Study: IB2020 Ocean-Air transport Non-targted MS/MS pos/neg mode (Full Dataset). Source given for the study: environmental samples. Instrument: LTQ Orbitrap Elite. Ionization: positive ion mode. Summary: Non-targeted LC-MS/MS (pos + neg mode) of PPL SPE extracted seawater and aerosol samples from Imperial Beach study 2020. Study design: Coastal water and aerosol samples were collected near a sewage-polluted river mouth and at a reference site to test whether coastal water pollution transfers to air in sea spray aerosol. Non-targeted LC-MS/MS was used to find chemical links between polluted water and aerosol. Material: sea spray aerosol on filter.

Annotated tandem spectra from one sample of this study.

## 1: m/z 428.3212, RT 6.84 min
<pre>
133.0856 : 1.00 C6H13O3+
89.0593 : 0.53 C4H9O2+
59.0499 : 0.39 C3H7O+
159.1376 : 0.37 C9H19O2+
103.0749 : 0.36 C5H11O2+
115.1114 : 0.31 C7H15O+
177.1118 : 0.14 C8H17O4+
59.0469 : 0.14
297.1898 : 0.09 C13H29O7+
239.1485 : 0.07 C10H23O6+
117.0905 : 0.07 C6H13O2+
221.1372 : 0.06 C10H21O5+
147.1008 : 0.06 C7H15O3+
87.0437 : 0.05 C4H7O2+
107.0698 : 0.04 C4H11O3+
279.1788 : 0.04
131.0703 : 0.04 C6H11O3+
97.1013 : 0.04
101.0962 : 0.03
175.0970 : 0.03
131.1069 : 0.03
428.3174 : 0.03 C20H46NO8+ precursor
73.0652 : 0.03
87.0806 : 0.02
191.1284 : 0.02
145.1223 : 0.02
129.0914 : 0.02
</pre>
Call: Ion C20H46NO8+, likely [M+NH4]+ of C20H42O8; structure open. Likely class: Organooxygen compounds.

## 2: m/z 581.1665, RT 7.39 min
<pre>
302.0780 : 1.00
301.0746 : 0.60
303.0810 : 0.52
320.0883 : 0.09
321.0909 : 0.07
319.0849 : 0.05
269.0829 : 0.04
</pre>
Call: No annotation.

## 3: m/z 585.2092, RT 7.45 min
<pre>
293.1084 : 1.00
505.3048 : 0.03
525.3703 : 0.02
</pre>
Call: Not annotated.

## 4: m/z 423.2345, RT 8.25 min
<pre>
423.2349 : 1.00 C21H36NaO7+ precursor
251.1249 : 0.17 C12H20NaO4+
195.0988 : 0.13 C9H16NaO3+
257.1270 : 0.07
229.1424 : 0.05 C12H21O4+
189.0282 : 0.05
109.1009 : 0.02 C8H13+
307.1886 : 0.01 C18H27O4+
95.0857 : 0.01 C7H11+
173.1175 : 0.01 C9H17O3+
363.2147 : 0.01 C21H31O5+ (H5NaO2 lost)
279.1196 : 0.01 C13H20NaO5+
135.1175 : 0.01
173.0965 : 0.01 C12H13O+
209.1158 : 0.01 C12H17O3+
293.1374 : 0.01
147.1171 : 0.01 C11H15+
279.1570 : 0.01
149.1325 : 0.01 C11H17+
119.0856 : 0.01 C9H11+
121.0641 : 0.01 C8H9O+
265.1056 : 0.01
293.1728 : 0.01
199.1127 : 0.01
159.1173 : 0.01
237.1110 : 0.01
161.1338 : 0.01
125.0959 : 0.01
163.0757 : 0.01
135.0806 : 0.01
171.1174 : 0.01
337.1606 : 0.01
83.0858 : 0.01
</pre>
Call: Ion C21H36NaO7+, likely [M+Na]+ of C21H36O7; structure open.

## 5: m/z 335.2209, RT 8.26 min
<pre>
335.2202 : 1.00 C20H31O4+ precursor
317.2113 : 0.08 C20H29O3+ (H2O lost)
317.2485 : 0.08
289.2169 : 0.07
179.1063 : 0.05 C11H15O2+
271.2054 : 0.05 C19H27O+ (CH2O2 + H2O lost)
277.1424 : 0.05 C16H21O4+ (C4H10 lost)
227.0909 : 0.05
317.1756 : 0.04
109.1010 : 0.03 C8H13+
193.0837 : 0.03
133.1008 : 0.03 C10H13+
153.0901 : 0.03 C9H13O2+
299.2014 : 0.02
175.1488 : 0.02
151.1109 : 0.02 C10H15O+
275.1615 : 0.02
95.0854 : 0.02 C7H11+
149.1324 : 0.02 C11H17+
243.2097 : 0.02 C18H27+ (C2H4O4 lost)
107.0855 : 0.02 C8H11+
125.0961 : 0.02 C8H13O+
121.1012 : 0.02 C9H13+
299.2374 : 0.02
289.2525 : 0.02
207.1387 : 0.02
137.0961 : 0.01 C9H13O+
145.1011 : 0.01 C11H13+
173.1328 : 0.01 C13H17+
163.1117 : 0.01 C11H15O+
201.1643 : 0.01
135.1165 : 0.01 C10H15+
99.0441 : 0.01 C5H7O2+
303.1574 : 0.01
165.1277 : 0.01 C11H17O+
161.1323 : 0.01 C12H17+
</pre>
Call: The ion is C20H31O4+.

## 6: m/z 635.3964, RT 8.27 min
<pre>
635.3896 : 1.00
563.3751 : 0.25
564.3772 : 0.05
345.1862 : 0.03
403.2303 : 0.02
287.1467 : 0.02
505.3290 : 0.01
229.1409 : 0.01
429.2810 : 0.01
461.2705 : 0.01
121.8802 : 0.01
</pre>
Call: Unknown.

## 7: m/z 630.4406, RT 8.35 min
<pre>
131.0699 : 1.00 C6H11O3+
59.0488 : 0.21 C3H7O+
103.0750 : 0.13 C5H11O2+
117.0906 : 0.11 C6H13O2+
175.1320 : 0.04
115.0748 : 0.03
189.1116 : 0.02
</pre>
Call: Ion C30H64NO12+, likely [M+NH4]+ of C30H60O12; structure open.
Chance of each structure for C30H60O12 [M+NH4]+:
  0.11 CC(O)COC(C)COC(C)COC(C)COC(C)COC(C)COC(C)COC(C)COC(C)COC(C)C(=O)O (in silico)
  0.04 CC(O)COC(C)COC(C)COC(C)COC(C)COC(C)COC(C)COC(C)COC(C)COCCC(=O)O
  0.85 something else

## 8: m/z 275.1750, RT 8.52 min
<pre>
182.1174 : 1.00 C10H16NO2+ (C6H7N lost)
98.0234 : 0.55 C4H4NO2+
174.0549 : 0.20 C10H8NO2+
85.1009 : 0.12 C6H13+
102.1275 : 0.06 C6H16N+
191.0814 : 0.03
257.1538 : 0.02
</pre>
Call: Ion C16H23N2O2+, likely [M+H]+ of C16H22N2O2; structure open. Likely class: Benzene and substituted derivatives.
